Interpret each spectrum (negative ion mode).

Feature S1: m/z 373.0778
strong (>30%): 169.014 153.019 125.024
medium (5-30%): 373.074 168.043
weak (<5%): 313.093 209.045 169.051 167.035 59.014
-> Ion C15H17O11-, likely [M-H]- of C15H18O11; structure open. (p = 0.97). Energy setting: 27.5.
Peak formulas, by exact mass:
373.074: C15H17O11- precursor
169.051: C8H9O4-
169.014: C7H5O5-
168.043: C8H8O4-•
153.019: C7H5O4-
125.024: C6H5O3-

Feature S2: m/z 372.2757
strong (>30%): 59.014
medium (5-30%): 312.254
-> Ion formula C20H38NO5-; adduct and structure open. (p = 0.99). Energy setting: 27.5.
Peak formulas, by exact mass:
312.254: C18H34NO3- (C2H4O2 lost)
59.014: C2H3O2-

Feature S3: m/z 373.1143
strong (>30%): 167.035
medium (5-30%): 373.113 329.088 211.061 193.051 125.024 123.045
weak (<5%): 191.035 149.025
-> Ion C16H21O10-, likely [M-H]- of C16H22O10; structure open. Likely class: Organooxygen compounds. (p = 0.99). Energy setting: 27.5.
Peak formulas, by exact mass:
373.113: C16H21O10- precursor
329.088: C14H17O9- (C2H4O lost)
211.061: C10H11O5- (C6H10O5 lost)
193.051: C10H9O4- (C6H12O6 lost)
167.035: C8H7O4-
125.024: C6H5O3-
123.045: C7H7O2-

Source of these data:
Organism listed for the study: Astragalus membranaceus
MS platform: Q Exactive
Data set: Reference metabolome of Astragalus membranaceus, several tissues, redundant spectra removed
